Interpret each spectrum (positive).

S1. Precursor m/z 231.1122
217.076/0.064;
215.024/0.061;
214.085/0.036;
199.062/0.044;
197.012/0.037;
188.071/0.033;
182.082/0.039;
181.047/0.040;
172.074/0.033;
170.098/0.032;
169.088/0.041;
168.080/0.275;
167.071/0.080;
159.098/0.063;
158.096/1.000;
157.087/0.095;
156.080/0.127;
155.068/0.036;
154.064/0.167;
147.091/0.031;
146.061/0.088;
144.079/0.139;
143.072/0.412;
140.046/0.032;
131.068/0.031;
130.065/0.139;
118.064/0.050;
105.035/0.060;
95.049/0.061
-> Level 3: C13H14N2O2 | [M+H]+ | Tetrahydroharman-3-carboxylic acid or isomer | CC1NC(C(=O)O)Cc2c1[nH]c1ccccc21. tR 2.4 min.
Annotated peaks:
- 118.064 C8H8N+
- 130.065 C9H8N+
- 144.079 C10H10N+ (C3H5NO2 lost)
- 146.061 C9H8NO+ (C4H7NO lost)
- 154.064 C11H8N+ (C2H7NO2 lost)
- 156.080 C11H10N+ (C2H5NO2 lost)
- 158.096 C11H12N+ (C2H3NO2 lost)
- 168.080 C12H10N+ (CH5NO2 lost)
- 170.098 C12H12N+ (CH3NO2 lost)
- 188.071 C11H10NO2+ (C2H5N lost)
- 214.085 C13H12NO2+ (NH3 lost)

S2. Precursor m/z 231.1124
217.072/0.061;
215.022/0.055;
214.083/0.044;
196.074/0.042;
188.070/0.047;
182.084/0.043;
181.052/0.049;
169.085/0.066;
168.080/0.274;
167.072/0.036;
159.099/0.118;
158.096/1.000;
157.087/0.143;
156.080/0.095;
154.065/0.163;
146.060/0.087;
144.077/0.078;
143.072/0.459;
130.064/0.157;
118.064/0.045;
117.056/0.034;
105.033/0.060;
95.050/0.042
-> Tentative: Tetrahydroharman-3-carboxylic acid (C13H14N2O2, [M+H]+), CC1NC(C(=O)O)Cc2c1[nH]c1ccccc21, or a close isomer. tR 2.4 min.
Annotated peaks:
- 118.064 C8H8N+
- 130.064 C9H8N+
- 146.060 C9H8NO+ (C4H7NO lost)
- 154.065 C11H8N+ (C2H7NO2 lost)
- 156.080 C11H10N+ (C2H5NO2 lost)
- 158.096 C11H12N+ (C2H3NO2 lost)
- 168.080 C12H10N+ (CH5NO2 lost)
- 188.070 C11H10NO2+ (C2H5N lost)
- 196.074 C13H10NO+ (H2O + NH3 lost)

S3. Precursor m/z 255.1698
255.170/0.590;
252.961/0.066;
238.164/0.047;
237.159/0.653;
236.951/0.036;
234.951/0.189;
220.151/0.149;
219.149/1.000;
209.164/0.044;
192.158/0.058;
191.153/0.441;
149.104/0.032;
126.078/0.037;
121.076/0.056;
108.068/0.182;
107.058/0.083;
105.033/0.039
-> C13H23N2O3+; most likely C13H22N2O3 as [M+H]+. No structure assigned. Likely class: Hydroxy acids and derivatives. (p = 0.98). tR 2.5 min.
Annotated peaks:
- 121.076 C7H9N2+
- 191.153 C12H19N2+ (CH2O2 + H2O lost)
- 209.164 C12H21N2O+ (CH2O2 lost)
- 219.149 C13H19N2O+ (2 H2O lost)
- 237.159 C13H21N2O2+ (H2O lost)
- 255.170 C13H23N2O3+ precursor

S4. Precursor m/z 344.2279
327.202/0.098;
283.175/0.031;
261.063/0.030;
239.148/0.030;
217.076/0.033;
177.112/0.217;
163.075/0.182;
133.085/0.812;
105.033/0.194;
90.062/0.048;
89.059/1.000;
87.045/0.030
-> Best structure, with high confidence: heptaethylene glycol, OCCOCCOCCOCCOCCOCCOCCO (C14H30O8, [M+NH4]+). (p = 0.92). tR 2.6 min.
Annotated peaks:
- 89.059 C4H9O2+ from *CCOCCO
- 105.033 C7H5O+
- 133.085 C6H13O3+ from *CCOCCOCCO
- 163.075 C10H11O2+
- 177.112 C8H17O4+ from *CCOCCOCCOCCO
- 327.202 C14H31O8+ (NH3 lost)
Chance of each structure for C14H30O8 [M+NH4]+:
- 0.92 heptaethylene glycol, OCCOCCOCCOCCOCCOCCOCCO
- 0.08 not listed

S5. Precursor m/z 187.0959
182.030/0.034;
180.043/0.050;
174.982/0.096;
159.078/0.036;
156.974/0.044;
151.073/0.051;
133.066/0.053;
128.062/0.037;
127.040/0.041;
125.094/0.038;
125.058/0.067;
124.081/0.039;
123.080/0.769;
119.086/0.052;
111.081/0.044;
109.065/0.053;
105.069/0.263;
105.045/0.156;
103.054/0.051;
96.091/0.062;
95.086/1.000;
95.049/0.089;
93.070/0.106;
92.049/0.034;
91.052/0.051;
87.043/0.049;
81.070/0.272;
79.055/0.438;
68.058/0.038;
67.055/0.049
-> C9H15O4+; most likely C9H14O4 as [M+H]+. No structure assigned. (p = 0.97). tR 2.6 min.
Annotated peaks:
- 67.055 C5H7+
- 79.055 C6H7+
- 81.070 C6H9+
- 87.043 C4H7O2+
- 93.070 C7H9+ (C2H6O4 lost)
- 95.049 C6H7O+ (C3H8O3 lost)
- 95.086 C7H11+ (C2H4O4 lost)
- 103.054 C8H7+ (CH8O4 lost)
- 105.069 C8H9+ (CH6O4 lost)
- 109.065 C7H9O+ (C2H6O3 lost)
- 111.081 C7H11O+ (C2H4O3 lost)
- 123.080 C8H11O+ (CH2O2 + H2O lost)
- 125.058 C7H9O2+ (C2H6O2 lost)
- 127.040 C6H7O3+ (C3H8O lost)
- 133.066 C9H9O+ (3 H2O lost)

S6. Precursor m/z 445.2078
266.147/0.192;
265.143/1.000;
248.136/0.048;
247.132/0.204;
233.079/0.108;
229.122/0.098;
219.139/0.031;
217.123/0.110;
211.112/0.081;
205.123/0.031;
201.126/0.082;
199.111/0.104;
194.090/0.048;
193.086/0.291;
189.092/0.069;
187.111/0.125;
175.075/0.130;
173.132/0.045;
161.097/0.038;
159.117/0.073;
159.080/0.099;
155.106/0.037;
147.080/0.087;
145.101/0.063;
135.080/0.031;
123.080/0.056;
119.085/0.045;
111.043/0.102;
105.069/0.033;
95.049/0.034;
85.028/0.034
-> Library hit: CC(C=CC1(O)C2(C)COC1(C)CC(OC1OC(CO)C(O)C(O)C1O)C2)=CC(=O)O; C21H32O10; [M+H]+. Stereochemistry is not determined. tR 2.9 min.
Annotated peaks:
- 85.028 C4H5O2+
- 95.049 C6H7O+
- 105.069 C8H9+
- 111.043 C6H7O2+
- 119.085 C9H11+
- 123.080 C8H11O+
- 135.080 C9H11O+
- 145.101 C11H13+
- 147.080 C10H11O+
- 159.080 C11H11O+
- 159.117 C12H15+
- 161.097 C11H13O+
- 173.132 C13H17+
- 175.075 C11H11O2+
- 187.111 C13H15O+
- 189.092 C12H13O2+
- 193.086 C11H13O3+
- 199.111 C14H15O+
- 201.126 C14H17O+
- 205.123 C13H17O2+
- 211.112 C15H15O+
- 217.123 C14H17O2+
- 229.122 C15H17O2+
- 247.132 C15H19O3+
- 265.143 C15H21O4+

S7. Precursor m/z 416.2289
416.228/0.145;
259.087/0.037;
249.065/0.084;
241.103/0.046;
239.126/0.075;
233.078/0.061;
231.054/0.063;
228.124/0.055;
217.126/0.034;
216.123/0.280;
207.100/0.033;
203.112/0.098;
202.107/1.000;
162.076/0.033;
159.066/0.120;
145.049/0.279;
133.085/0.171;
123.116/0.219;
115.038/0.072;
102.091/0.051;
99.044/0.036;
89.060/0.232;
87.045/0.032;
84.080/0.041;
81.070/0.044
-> C20H34NO8+; most likely C20H33NO8 as [M+H]+. No structure assigned. (p = 0.92). tR 3.0 min.
Annotated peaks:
- 81.070 C6H9+
- 84.080 C5H10N+
- 89.060 C4H9O2+
- 102.091 C5H12NO+
- 115.038 C5H7O3+
- 123.116 C9H15+
- 133.085 C6H13O3+
- 145.049 C6H9O4+
- 159.066 C7H11O4+
- 202.107 C9H16NO4+
- 216.123 C10H18NO4+
- 228.124 C11H18NO4+
- 239.126 C13H19O4+
- 416.228 C20H34NO8+ precursor

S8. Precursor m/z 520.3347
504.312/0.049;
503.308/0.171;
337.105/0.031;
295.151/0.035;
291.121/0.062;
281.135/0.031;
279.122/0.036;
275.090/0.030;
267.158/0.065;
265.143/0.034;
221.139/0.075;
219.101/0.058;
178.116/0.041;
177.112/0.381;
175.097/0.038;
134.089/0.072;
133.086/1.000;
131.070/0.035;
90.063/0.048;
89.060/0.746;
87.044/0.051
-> Tentative: undecaethylene glycol (C22H46O12, [M+NH4]+), C(COCCOCCOCCOCCOCCOCCOCCOCCOCCO)OCCO, or a close isomer. tR 3.2 min.
Annotated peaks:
- 87.044 C4H7O2+
- 89.060 C4H9O2+
- 131.070 C6H11O3+
- 133.086 C6H13O3+
- 175.097 C8H15O4+
- 177.112 C8H17O4+
- 221.139 C10H21O5+
- 503.308 C22H47O12+ (NH3 lost)

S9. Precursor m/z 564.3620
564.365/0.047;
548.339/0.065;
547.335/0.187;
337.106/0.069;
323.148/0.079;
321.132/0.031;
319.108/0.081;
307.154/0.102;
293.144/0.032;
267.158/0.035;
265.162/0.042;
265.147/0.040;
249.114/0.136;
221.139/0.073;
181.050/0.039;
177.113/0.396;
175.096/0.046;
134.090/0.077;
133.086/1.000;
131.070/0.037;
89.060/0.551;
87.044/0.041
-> Level 3: C24H50O13 | [M+NH4]+ | dodecaethylene glycol or isomer | OCCOCCOCCOCCOCCOCCOCCOCCOCCOCCOCCOCCO. tR 3.3 min.
Annotated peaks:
- 87.044 C4H7O2+
- 89.060 C4H9O2+
- 131.070 C6H11O3+
- 133.086 C6H13O3+
- 175.096 C8H15O4+
- 177.113 C8H17O4+
- 221.139 C10H21O5+
- 547.335 C24H51O13+ (NH3 lost)
- 564.365 C24H54NO13+ precursor

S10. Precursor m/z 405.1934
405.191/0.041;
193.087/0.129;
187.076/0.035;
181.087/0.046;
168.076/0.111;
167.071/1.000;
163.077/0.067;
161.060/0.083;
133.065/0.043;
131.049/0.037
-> The ion is C22H29O7+. (p = 1.00). tR 3.4 min.
Annotated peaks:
- 133.065 C9H9O+
- 161.060 C10H9O2+
- 163.077 C10H11O2+
- 167.071 C9H11O3+
- 181.087 C10H13O3+
- 193.087 C11H13O3+
- 405.191 C22H29O7+ precursor

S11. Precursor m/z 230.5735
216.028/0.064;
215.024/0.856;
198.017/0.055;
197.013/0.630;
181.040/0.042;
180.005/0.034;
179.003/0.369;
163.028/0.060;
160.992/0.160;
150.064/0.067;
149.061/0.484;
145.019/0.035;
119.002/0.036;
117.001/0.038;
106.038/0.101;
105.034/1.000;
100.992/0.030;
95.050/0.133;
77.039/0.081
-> Unknown. tR 3.7 min.

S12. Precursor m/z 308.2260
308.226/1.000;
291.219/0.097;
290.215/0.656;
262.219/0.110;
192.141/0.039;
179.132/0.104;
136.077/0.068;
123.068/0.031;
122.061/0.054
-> C18H30NO3+; most likely C18H29NO3 as [M+H]+. No structure assigned. (p = 1.00). tR 4.2 min.
Annotated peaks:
- 122.061 C7H8NO+
- 136.077 C8H10NO+
- 262.219 C17H28NO+ (CH2O2 lost)
- 290.215 C18H28NO2+ (H2O lost)
- 308.226 C18H30NO3+ precursor

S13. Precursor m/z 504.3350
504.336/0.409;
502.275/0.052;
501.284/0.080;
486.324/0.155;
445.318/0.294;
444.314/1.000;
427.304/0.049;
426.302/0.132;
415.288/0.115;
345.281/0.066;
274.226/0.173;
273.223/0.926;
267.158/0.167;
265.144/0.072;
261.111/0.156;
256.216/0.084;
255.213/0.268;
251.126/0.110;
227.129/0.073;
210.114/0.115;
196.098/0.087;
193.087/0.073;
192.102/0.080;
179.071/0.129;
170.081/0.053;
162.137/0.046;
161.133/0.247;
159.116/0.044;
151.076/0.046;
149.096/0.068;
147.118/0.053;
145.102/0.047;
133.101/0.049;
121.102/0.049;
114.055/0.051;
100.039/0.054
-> C29H46NO6+; most likely C29H45NO6 as [M+H]+. No structure assigned. (p = 0.94). tR 4.7 min.
Annotated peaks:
- 100.039 C4H6NO2+
- 114.055 C5H8NO2+
- 121.102 C9H13+
- 133.101 C10H13+
- 145.102 C11H13+
- 147.118 C11H15+
- 149.096 C10H13O+
- 151.076 C9H11O2+
- 159.116 C12H15+
- 161.133 C12H17+
- 170.081 C8H12NO3+
- 179.071 C10H11O3+
- 192.102 C11H14NO2+
- 193.087 C11H13O3+
- 196.098 C10H14NO3+
- 210.114 C11H16NO3+
- 227.129 C12H19O4+
- 251.126 C14H19O4+
- 255.213 C19H27+
- 261.111 C15H17O4+
- 265.144 C15H21O4+
- 267.158 C15H23O4+
- 273.223 C19H29O+
- 345.281 C23H37O2+
- 426.302 C27H40NO3+ (C2H6O3 lost)
- 444.314 C27H42NO4+ (C2H4O2 lost)
- 486.324 C29H44NO5+ (H2O lost)
- 504.336 C29H46NO6+ precursor
Chance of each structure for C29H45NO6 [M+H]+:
- 0.11 CC(=O)OC1CC(C(=O)O)CNC12OC1CC3C4CCC5CC(O)CCC5(C)C4CCC3(C)C1C2C (in silico)
- 0.89 not listed

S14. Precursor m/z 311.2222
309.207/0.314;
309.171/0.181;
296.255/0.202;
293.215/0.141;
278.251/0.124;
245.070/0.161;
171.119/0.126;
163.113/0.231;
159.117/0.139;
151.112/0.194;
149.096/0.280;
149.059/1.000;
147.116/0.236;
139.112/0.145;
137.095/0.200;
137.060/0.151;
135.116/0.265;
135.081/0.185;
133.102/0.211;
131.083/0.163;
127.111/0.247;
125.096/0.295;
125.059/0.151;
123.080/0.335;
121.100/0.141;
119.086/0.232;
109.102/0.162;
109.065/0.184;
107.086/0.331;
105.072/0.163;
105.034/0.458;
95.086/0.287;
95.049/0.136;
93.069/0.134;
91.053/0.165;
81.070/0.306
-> The ion is C18H31O4+. (p = 0.98). tR 4.9 min.
Annotated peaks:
- 81.070 C6H9+
- 91.053 C7H7+
- 93.069 C7H9+
- 95.049 C6H7O+
- 95.086 C7H11+
- 105.034 C7H5O+
- 105.072 C8H9+
- 107.086 C8H11+
- 109.065 C7H9O+
- 109.102 C8H13+
- 119.086 C9H11+
- 121.100 C9H13+
- 123.080 C8H11O+
- 125.059 C7H9O2+
- 125.096 C8H13O+
- 127.111 C8H15O+
- 133.102 C10H13+
- 135.081 C9H11O+
- 135.116 C10H15+
- 137.060 C8H9O2+
- 137.095 C9H13O+
- 139.112 C9H15O+
- 147.116 C11H15+
- 149.059 C9H9O2+
- 149.096 C10H13O+
- 151.112 C10H15O+
- 159.117 C12H15+
- 163.113 C11H15O+

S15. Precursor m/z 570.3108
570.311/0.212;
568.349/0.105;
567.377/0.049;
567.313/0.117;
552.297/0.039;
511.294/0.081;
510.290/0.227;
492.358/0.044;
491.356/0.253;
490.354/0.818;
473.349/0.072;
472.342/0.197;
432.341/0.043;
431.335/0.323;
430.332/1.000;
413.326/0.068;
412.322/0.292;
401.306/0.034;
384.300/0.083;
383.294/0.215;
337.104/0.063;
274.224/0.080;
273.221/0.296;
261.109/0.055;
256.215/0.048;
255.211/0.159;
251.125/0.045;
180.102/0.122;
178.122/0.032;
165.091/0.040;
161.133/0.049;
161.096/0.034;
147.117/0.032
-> C29H48NO8S+; most likely C29H47NO8S as [M+H]+. No structure assigned. Likely class: Steroids and steroid derivatives. (p = 0.94). tR 5.0 min.
Annotated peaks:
- 161.133 C12H17+
- 165.091 C10H13O2+
- 180.102 C10H14NO2+
- 255.211 C19H27+
- 273.221 C19H29O+
- 472.342 C29H46NO4+ (H2O4S lost)
- 490.354 C29H48NO5+ (SO3 lost)
- 510.290 C27H44NO6S+ (C2H4O2 lost)
- 570.311 C29H48NO8S+ precursor

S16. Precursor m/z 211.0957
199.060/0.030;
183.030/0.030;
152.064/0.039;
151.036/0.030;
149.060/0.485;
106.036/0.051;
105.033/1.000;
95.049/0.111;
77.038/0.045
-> C11H15O4+; most likely C11H14O4 as [M+H]+. No structure assigned. (p = 0.96). tR 5.2 min.
Annotated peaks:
- 77.038 C6H5+
- 95.049 C6H7O+
- 105.033 C7H5O+
- 149.060 C9H9O2+ (C2H6O2 lost)
Chance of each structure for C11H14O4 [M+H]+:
- 0.62 2-(2-Hydroxyethoxy)ethyl benzoate, O=C(OCCOCCO)c1ccccc1
- 0.38 not listed

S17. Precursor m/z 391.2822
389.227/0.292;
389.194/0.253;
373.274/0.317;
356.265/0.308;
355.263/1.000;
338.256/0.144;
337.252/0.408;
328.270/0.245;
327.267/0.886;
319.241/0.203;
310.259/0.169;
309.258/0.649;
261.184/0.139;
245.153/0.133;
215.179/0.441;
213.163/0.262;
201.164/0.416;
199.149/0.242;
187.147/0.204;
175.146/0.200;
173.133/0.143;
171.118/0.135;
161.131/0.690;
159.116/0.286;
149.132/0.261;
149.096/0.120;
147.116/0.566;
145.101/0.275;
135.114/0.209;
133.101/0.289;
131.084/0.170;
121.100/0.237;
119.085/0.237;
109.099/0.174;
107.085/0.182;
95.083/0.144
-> Neutral formula C24H38O4 ([M+H]+); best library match 12-Ketolithocholic acid, SMILES C(=O)(O)CCC(C)C1CCC2C3CCC4CC(O)CCC4(C)C3CC(=O)C12C. tR 5.4 min.
Annotated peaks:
- 107.085 C8H11+
- 119.085 C9H11+
- 121.100 C9H13+
- 131.084 C10H11+
- 133.101 C10H13+
- 145.101 C11H13+
- 147.116 C11H15+
- 149.132 C11H17+
- 159.116 C12H15+
- 161.131 C12H17+
- 171.118 C13H15+
- 173.133 C13H17+
- 175.146 C13H19+
- 187.147 C14H19+
- 199.149 C15H19+
- 201.164 C15H21+
- 213.163 C16H21+
- 215.179 C16H23+
- 245.153 C16H21O2+
- 261.184 C17H25O2+
- 309.258 C23H33+ (CH6O4 lost)
- 319.241 C24H31+ (H8O4 lost)
- 327.267 C23H35O+ (CH2O2 + H2O lost)
- 337.252 C24H33O+ (3 H2O lost)
- 355.263 C24H35O2+ (2 H2O lost)
- 373.274 C24H37O3+ (H2O lost)

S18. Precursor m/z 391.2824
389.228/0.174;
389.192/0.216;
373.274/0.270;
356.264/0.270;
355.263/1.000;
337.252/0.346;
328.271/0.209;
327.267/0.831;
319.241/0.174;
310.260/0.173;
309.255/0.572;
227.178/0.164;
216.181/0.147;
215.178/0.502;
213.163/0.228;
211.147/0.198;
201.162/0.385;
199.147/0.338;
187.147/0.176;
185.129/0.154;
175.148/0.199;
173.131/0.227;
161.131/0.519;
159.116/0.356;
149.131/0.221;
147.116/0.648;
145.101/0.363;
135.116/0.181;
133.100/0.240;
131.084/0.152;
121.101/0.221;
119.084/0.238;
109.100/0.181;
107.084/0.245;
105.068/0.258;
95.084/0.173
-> Level 2: 12-Ketolithocholic acid | C24H38O4 | [M+H]+ | CC(CCC(=O)O)C1CCC2C3CCC4CC(O)CCC4(C)C3CC(=O)C12C. tR 5.4 min.
Annotated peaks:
- 95.084 C7H11+
- 105.068 C8H9+
- 107.084 C8H11+
- 109.100 C8H13+
- 119.084 C9H11+
- 121.101 C9H13+
- 131.084 C10H11+
- 133.100 C10H13+
- 135.116 C10H15+
- 145.101 C11H13+
- 147.116 C11H15+
- 149.131 C11H17+
- 159.116 C12H15+
- 161.131 C12H17+
- 173.131 C13H17+
- 175.148 C13H19+
- 187.147 C14H19+
- 199.147 C15H19+
- 201.162 C15H21+
- 211.147 C16H19+
- 213.163 C16H21+
- 215.178 C16H23+
- 227.178 C17H23+
- 309.255 C23H33+ (CH6O4 lost)
- 319.241 C24H31+ (H8O4 lost)
- 327.267 C23H35O+ (CH2O2 + H2O lost)
- 337.252 C24H33O+ (3 H2O lost)
- 355.263 C24H35O2+ (2 H2O lost)
- 373.274 C24H37O3+ (H2O lost)

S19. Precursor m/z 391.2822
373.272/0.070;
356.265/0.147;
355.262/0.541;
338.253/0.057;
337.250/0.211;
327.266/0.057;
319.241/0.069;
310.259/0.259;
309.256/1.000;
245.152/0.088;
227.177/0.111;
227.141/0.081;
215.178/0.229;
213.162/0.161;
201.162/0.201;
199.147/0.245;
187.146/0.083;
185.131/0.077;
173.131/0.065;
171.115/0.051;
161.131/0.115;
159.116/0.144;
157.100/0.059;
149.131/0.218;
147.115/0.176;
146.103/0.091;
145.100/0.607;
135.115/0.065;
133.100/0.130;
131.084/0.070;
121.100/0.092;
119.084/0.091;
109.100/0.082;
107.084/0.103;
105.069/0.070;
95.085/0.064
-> [M+H]+, C24H38O4, CC(CCC(=O)O)C1CCC2C3CCC4CC(O)CCC4(C)C3CC(=O)C12C, 12-Ketolithocholic acid [level 2] A positional isomer or stereoisomer could give the same spectrum. tR 5.6 min.
Annotated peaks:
- 95.085 C7H11+
- 105.069 C8H9+
- 107.084 C8H11+
- 109.100 C8H13+
- 119.084 C9H11+
- 121.100 C9H13+
- 131.084 C10H11+
- 133.100 C10H13+
- 135.115 C10H15+
- 145.100 C11H13+
- 147.115 C11H15+
- 149.131 C11H17+
- 157.100 C12H13+
- 159.116 C12H15+
- 161.131 C12H17+
- 173.131 C13H17+
- 185.131 C14H17+
- 199.147 C15H19+
- 201.162 C15H21+
- 213.162 C16H21+
- 215.178 C16H23+
- 227.177 C17H23+
- 245.152 C16H21O2+
- 309.256 C23H33+ (CH6O4 lost)
- 319.241 C24H31+ (H8O4 lost)
- 327.266 C23H35O+ (CH2O2 + H2O lost)
- 337.250 C24H33O+ (3 H2O lost)
- 355.262 C24H35O2+ (2 H2O lost)
- 373.272 C24H37O3+ (H2O lost)

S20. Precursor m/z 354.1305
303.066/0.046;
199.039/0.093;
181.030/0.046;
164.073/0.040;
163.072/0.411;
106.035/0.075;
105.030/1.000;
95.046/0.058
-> The ion is C18H21NNaO5+. This ion alone may not settle the call. (p = 0.93). tR 6.8 min.
Annotated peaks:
- 95.046 C4H8NaO+
- 105.030 C5H6NaO+
- 163.072 C8H12NaO2+

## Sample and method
Sample origin: Homo sapiens
MS platform: impact
Preparation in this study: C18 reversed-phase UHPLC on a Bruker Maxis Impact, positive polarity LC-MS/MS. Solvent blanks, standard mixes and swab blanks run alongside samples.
Material: Urine
Method: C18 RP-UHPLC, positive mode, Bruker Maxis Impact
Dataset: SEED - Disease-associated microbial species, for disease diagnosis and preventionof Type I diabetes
